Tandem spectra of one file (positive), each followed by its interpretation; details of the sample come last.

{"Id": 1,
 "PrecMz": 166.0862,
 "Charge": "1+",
 "peaks": [[103.0539, 3, "C8H7+"], [120.0804, 100, "C8H10N+"], [131.0489, 3, "C9H7O+"], [166.0856, 15, "precursor"]]}
Level 2: Phenylalanine | C9H11NO2 | [M+H]+ | NC(Cc1ccccc1)C(=O)O A positional isomer or stereoisomer could give the same spectrum. Belongs to Carboxylic acids and derivatives. Observed at 77 s.

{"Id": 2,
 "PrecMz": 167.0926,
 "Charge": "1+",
 "peaks": [[79.0539, 6], [81.0444, 7, "C4H5N2+"], [93.0695, 3], [95.0490, 2], [107.0852, 3], [121.0648, 2], [121.1006, 4], [122.0710, 36, "C6H8N3+"], [125.0591, 3], [125.0957, 2], [139.0752, 3], [139.0975, 44, "C6H11N4+"], [140.0814, 5, "C6H10N3O+"], [149.0233, 4], [149.0592, 3], [149.0958, 3], [150.0656, 4, "C7H8N3O+"], [167.0933, 100, "precursor"]]}
Composition C7H11N4O+; not identified further. Class: Diazines. Estimated probability 0.99. Observed at 58 s.

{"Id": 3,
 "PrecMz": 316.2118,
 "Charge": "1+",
 "peaks": [[62.0598, 2], [81.0696, 3], [84.0805, 2], [102.0910, 100, "C5H12NO+"], [115.0389, 5, "C5H7O3+"], [123.1166, 33, "C9H15+"], [128.1067, 6, "C7H14NO+"], [184.1695, 3], [316.2122, 30, "precursor"]]}
Ion C16H30NO5+, likely [M+H]+ of C16H29NO5; structure open. Class: Fatty Acyls. Estimated probability 0.91. Observed at 190 s.
Structure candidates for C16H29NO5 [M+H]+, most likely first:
COC(=O)CCC(=O)OCCN1C(C)(C)CC(O)CC1(C)C, p=0.11
CC1(C)CC(OC(=O)CCCC(=O)O)CC(C)(C)N1CCO (in silico), p=0.03
COC(=O)CCC(=O)OC1CC(C)(C)N(CCO)C(C)(C)C1 (in silico), p=0.03
something else, p=0.83

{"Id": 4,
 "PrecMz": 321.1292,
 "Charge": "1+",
 "peaks": [[86.0597, 8, "C4H8NO+"], [88.0390, 7, "C3H6NO2+"], [100.0749, 3], [102.0547, 14, "C4H8NO2+"], [114.0547, 13, "C5H8NO2+"], [128.0704, 15, "C6H10NO2+"], [146.0809, 55, "C6H12NO3+"], [174.0758, 100, "C7H12NO4+"], [275.1019, 3], [303.0971, 2], [303.1323, 3]]}
Ion C12H21N2O8+, likely [M+H]+ of C12H20N2O8; structure open. Class: Carboxylic acids and derivatives. Estimated probability 0.99. Observed at 73 s.
Structure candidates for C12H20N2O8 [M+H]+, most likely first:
COC(=O)CN(CCN(CC(=O)O)CC(=O)OC)CC(=O)O, p=0.15
CC(C(=O)O)N(CCN(CC(=O)O)C(C)C(=O)O)CC(=O)O, p=0.07
O=C(O)CCN(CCN(CCC(=O)O)CC(=O)O)CC(=O)O, p=0.04
something else, p=0.74

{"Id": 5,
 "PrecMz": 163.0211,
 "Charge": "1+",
 "peaks": [[91.0539, 6, "C7H7+"], [105.0332, 1], [107.0852, 1], [109.0105, 2, "C6H5S+"], [135.0262, 25, "C8H7S+"], [135.0801, 1], [145.0642, 1], [163.0211, 100, "precursor"]]}
Tentative composition C9H7OS+. Estimated probability 0.64. Observed at 178 s.

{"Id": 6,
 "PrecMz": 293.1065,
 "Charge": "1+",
 "peaks": [[222.0693, 10, "C10H12N3OS+"], [235.0537, 1], [252.0800, 3, "C11H14N3O2S+"], [261.0804, 4, "C12H13N4OS+"], [262.0881, 23, "C12H14N4OS+•"], [263.0959, 47, "C12H15N4OS+"], [293.1065, 100, "precursor"]]}
Best formula C13H16N4O2S as [M+H]+; not identified further. Observed at 140 s.

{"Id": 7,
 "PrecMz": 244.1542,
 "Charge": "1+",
 "peaks": [[55.0543, 2], [83.0852, 19, "C6H11+"], [84.0441, 27, "C4H6NO+"], [116.0703, 88, "C5H10NO2+"], [130.0496, 84, "C5H8NO3+"], [144.0650, 2], [145.0493, 29, "C6H9O4+"], [162.0759, 86, "C6H12NO4+"], [197.9908, 3], [198.1485, 21, "C11H20NO2+"], [244.1533, 100, "precursor"]]}
Composition C12H22NO4+; not identified further. Class: Carboxylic acids and derivatives. Estimated probability 1.00. Observed at 174 s.

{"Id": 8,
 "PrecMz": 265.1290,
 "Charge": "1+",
 "peaks": [[99.0439, 10, "C5H7O2+"], [122.0709, 27, "C6H8N3+"], [123.0777, 4], [139.0973, 7, "C6H11N4+"], [149.0220, 4], [150.0651, 8, "C7H8N3O+"], [164.9190, 4], [166.9148, 3], [167.0924, 100, "C7H11N4O+"], [174.1017, 4], [184.0863, 3], [191.0690, 5], [202.0970, 29, "C11H12N3O+"], [207.0626, 3], [219.1235, 9, "C11H15N4O+"], [229.1209, 3], [247.1183, 41, "C12H15N4O2+"], [265.1251, 23]]}
Ion C12H17N4O3+, likely [M+H]+ of C12H16N4O3; structure open. Estimated probability 0.73. Observed at 53 s.

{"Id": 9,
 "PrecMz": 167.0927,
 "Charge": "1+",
 "peaks": [[60.9203, 1], [79.0539, 5], [81.0446, 7, "C4H5N2+"], [93.0695, 2], [107.0846, 4], [121.0642, 2], [121.1002, 1], [122.0710, 34, "C6H8N3+"], [125.0705, 2, "C6H9N2O+"], [139.0976, 46, "C6H11N4+"], [140.0811, 4, "C6H10N3O+"], [143.9660, 3], [149.0224, 3], [149.0596, 2], [149.0952, 2], [150.0653, 4, "C7H8N3O+"], [165.0689, 1], [167.0932, 100, "precursor"]]}
Composition C7H11N4O+; not identified further. Class: Diazines. Estimated probability 0.99. Observed at 37 s.

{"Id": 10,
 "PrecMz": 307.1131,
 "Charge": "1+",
 "peaks": [[51.9118, 3], [86.0592, 9, "C4H8NO+"], [88.0385, 11, "C3H6NO2+"], [102.0543, 12, "C4H8NO2+"], [114.0544, 18, "C5H8NO2+"], [114.0683, 3], [115.9403, 3], [125.8677, 3], [128.0695, 9, "C6H10NO2+"], [132.0652, 62, "C5H10NO3+"], [136.1666, 3], [146.0811, 36, "C6H12NO3+"], [160.0601, 100, "C6H10NO4+"], [164.9186, 7], [174.0758, 83, "C7H12NO4+"], [247.1300, 4], [254.2432, 3]]}
Ion C11H19N2O8+, likely [M+H]+ of C11H18N2O8; structure open. Class: Carboxylic acids and derivatives. Estimated probability 1.00. Observed at 55 s.
Structure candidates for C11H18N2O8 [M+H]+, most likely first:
CC(C(=O)O)N(CCN(CC(=O)O)CC(=O)O)CC(=O)O, p=0.14
COC(=O)CN(CCN(CC(=O)O)CC(=O)O)CC(=O)O (in silico), p=0.04
CC(CN(CC(=O)O)CC(=O)O)N(CC(=O)O)CC(=O)O, p=0.03
something else, p=0.79

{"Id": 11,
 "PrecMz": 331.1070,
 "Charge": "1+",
 "peaks": [[81.0446, 3], [85.0645, 4, "C5H9O+"], [122.0711, 100, "C6H8N3+"], [123.0791, 2], [139.0976, 51, "C6H11N4+"], [140.0814, 2], [150.0659, 6, "C7H8N3O+"], [167.0927, 8, "C7H11N4O+"], [205.1445, 3], [206.1296, 3], [223.1555, 5, "C11H19N4O+"], [237.1344, 2], [245.0712, 2], [273.0656, 5], [285.1016, 4], [291.0756, 4, "C9H15N4O5S+"], [331.1059, 27, "precursor"]]}
Ion C12H19N4O5S+, likely [M+H]+ of C12H18N4O5S; structure open. Estimated probability 0.95. Observed at 64 s.
Structure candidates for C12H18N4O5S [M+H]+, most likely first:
CC(=C(CCO)S(=O)(=O)O)N(C=O)Cc1cnc(C)nc1N, p=0.34
something else, p=0.66

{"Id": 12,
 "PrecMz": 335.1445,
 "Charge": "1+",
 "peaks": [[59.0488, 4, "C3H7O+"], [67.8835, 4], [100.0751, 4, "C5H10NO+"], [102.0546, 47, "C4H8NO2+"], [114.0539, 8, "C5H8NO2+"], [128.0704, 66, "C6H10NO2+"], [146.0809, 49, "C6H12NO3+"], [149.0061, 4], [154.0499, 4, "C7H8NO3+"], [174.0756, 96, "C7H12NO4+"], [182.8306, 4], [188.0913, 100, "C8H14NO4+"], [239.8796, 4], [269.7362, 4], [289.1151, 9], [293.3155, 5], [301.0008, 4], [317.1146, 5]]}
Ion C13H23N2O8+, likely [M+H]+ of C13H22N2O8; structure open. Class: Carboxylic acids and derivatives. Estimated probability 0.98. Observed at 159 s.
Structure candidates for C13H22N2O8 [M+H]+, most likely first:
COC(=O)CN(CCN(CC(=O)OC)CC(=O)OC)CC(=O)O, p=0.31
something else, p=0.69

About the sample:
Source given for the study: environmental samples
MS platform: Q Exactive
Preparation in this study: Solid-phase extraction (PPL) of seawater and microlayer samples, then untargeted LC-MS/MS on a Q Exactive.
Material: sea surface microlayer
Extract: solid-phase extraction (PPL)
Setting: seaspray mesocosm
Study: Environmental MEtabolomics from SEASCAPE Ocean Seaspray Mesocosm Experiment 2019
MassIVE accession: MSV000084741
